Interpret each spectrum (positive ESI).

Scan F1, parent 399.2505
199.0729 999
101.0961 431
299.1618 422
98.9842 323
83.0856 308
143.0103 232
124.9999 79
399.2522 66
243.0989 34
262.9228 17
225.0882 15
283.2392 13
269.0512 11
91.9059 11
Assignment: Tri(butoxyethyl)phosphate, C18H39O7P, [M+H]+, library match (level 2). SMILES CCCCOCCOP(=O)(OCCOCCCC)OCCOCCCC Isomers are not excluded. (Organic acids and derivatives / Organic phosphoric acids and derivatives). It comes off at 365 s.
Fragment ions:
83.0856 C6H11+
98.9842 H4O4P+
101.0961 C6H13O+
124.9999 C2H6O4P+
143.0103 C2H8O5P+
199.0729 C6H16O5P+
225.0882 C8H18O5P+
243.0989 C8H20O6P+
299.1618 C12H28O6P+
399.2522 C18H40O7P+ (precursor)

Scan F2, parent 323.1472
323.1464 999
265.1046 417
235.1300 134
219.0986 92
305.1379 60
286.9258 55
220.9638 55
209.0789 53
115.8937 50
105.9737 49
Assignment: Likely formula C15H24O6 ([M+Na]+, ion C15H24NaO6+). Confidence 0.93. It comes off at 424 s.
Fragment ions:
209.0789 C9H14NaO4+
219.0986 C11H16NaO3+
235.1300 C12H20NaO3+ (loss of C3H4O3)
265.1046 C12H18NaO5+ (loss of C3H6O)
323.1464 C15H24NaO6+ (precursor)

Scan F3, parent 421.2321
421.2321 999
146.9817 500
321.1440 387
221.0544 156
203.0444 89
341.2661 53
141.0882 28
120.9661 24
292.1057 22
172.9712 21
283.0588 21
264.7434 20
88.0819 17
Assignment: Likely formula C18H39O7P ([M+Na]+, ion C18H39NaO7P+). Likely class: Organic phosphoric acids and derivatives. Confidence 0.99. It comes off at 365 s.
Possible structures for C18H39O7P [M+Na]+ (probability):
Tri(butoxyethyl)phosphate, CCCCOCCOP(=O)(OCCOCCCC)OCCOCCCC: 0.17
other: 0.83
Fragment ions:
141.0882 C6H14NaO2+
146.9817 C2H5NaO4P+
203.0444 C6H13NaO4P+
221.0544 C6H15NaO5P+
321.1440 C12H27NaO6P+
341.2661 C18H38NaO4+ (loss of HPO3)
421.2321 C18H39NaO7P+ (precursor)

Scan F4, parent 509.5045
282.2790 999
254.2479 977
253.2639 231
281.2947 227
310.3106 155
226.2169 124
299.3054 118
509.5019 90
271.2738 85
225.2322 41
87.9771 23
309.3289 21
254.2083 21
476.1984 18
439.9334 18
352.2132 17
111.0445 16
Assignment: Likely formula C32H64N2O2 ([M+H]+, ion C32H65N2O2+). Likely class: Fatty Acyls. Confidence 0.94. It comes off at 569 s.
Possible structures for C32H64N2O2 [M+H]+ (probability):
N-[2-(tetradecanoylamino)ethyl]hexadecanamide, CCCCCCCCCCCCCCCC(=O)NCCNC(=O)CCCCCCCCCCCCC: 0.50
other: 0.50
Fragment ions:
225.2322 C14H29N2+
226.2169 C14H28NO+
253.2639 C16H33N2+
254.2479 C16H32NO+
271.2738 C16H35N2O+
281.2947 C18H37N2+
282.2790 C18H36NO+
299.3054 C18H39N2O+
310.3106 C20H40NO+
509.5019 C32H65N2O2+ (precursor)

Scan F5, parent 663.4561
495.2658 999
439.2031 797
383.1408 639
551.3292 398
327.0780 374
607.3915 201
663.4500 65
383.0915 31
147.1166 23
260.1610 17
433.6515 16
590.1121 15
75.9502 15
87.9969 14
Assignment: No annotation. It comes off at 545 s.

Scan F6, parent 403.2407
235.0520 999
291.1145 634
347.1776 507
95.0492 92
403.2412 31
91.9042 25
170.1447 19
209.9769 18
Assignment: Likely formula C24H35O3P ([M+H]+, ion C24H36O3P+). Likely class: Benzene and substituted derivatives. Confidence 0.96. It comes off at 503 s.
Possible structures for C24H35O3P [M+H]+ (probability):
CC(C)(C)c1ccc(OP(O)Oc2ccc(C(C)(C)C)cc2C(C)(C)C)cc1: 0.12
CC(C)(C)c1ccc(OP(O)Oc2ccccc2C(C)(C)C)c(C(C)(C)C)c1: 0.09
CCCCOP(Oc1ccc(C(C)(C)C)cc1)Oc1ccc(C(C)(C)C)cc1 (in silico): 0.04
other: 0.75
Fragment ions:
235.0520 C12H12O3P+
291.1145 C16H20O3P+
347.1776 C20H28O3P+ (loss of C4H8)
403.2412 C24H36O3P+ (precursor)

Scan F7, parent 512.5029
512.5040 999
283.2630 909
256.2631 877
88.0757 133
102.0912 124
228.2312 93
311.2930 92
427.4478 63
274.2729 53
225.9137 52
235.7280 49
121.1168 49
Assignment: Ion formula C32H66NO3+; adduct and structure open. Confidence 0.99. It comes off at 417 s.
Fragment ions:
88.0757 C4H10NO+
102.0912 C5H12NO+
228.2312 C14H30NO+
256.2631 C16H34NO+
274.2729 C16H36NO2+
283.2630 C18H35O2+
311.2930 C20H39O2+
512.5040 C32H66NO3+ (precursor)

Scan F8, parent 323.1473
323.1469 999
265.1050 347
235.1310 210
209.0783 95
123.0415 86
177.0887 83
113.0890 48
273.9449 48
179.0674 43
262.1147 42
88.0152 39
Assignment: Likely formula C15H24O6 ([M+Na]+, ion C15H24NaO6+). Confidence 0.96. It comes off at 445 s.
Fragment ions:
123.0415 C5H8NaO2+
177.0887 C9H14NaO2+
179.0674 C8H12NaO3+
209.0783 C9H14NaO4+
235.1310 C12H20NaO3+ (loss of C3H4O3)
265.1050 C12H18NaO5+ (loss of C3H6O)
323.1469 C15H24NaO6+ (precursor)

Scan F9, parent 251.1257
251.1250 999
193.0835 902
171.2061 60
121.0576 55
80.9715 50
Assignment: Ion formula C12H20NaO4+; adduct and structure open. Confidence 0.92. It comes off at 444 s.
Fragment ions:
193.0835 C9H14NaO3+ (loss of C3H6O)
251.1250 C12H20NaO4+ (precursor)

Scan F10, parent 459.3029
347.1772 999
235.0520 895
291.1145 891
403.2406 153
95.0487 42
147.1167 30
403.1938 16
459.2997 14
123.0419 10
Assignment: Ion formula C28H44O3P+; adduct and structure open. Likely class: Benzene and substituted derivatives. Confidence 0.98. It comes off at 511 s.
Fragment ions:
235.0520 C12H12O3P+
291.1145 C16H20O3P+
347.1772 C20H28O3P+
403.2406 C24H36O3P+ (loss of C4H8)
459.2997 C28H44O3P+ (precursor)

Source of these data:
Instrument: Q Exactive
Run type: blank
Title: Homechem LCMS data
Repository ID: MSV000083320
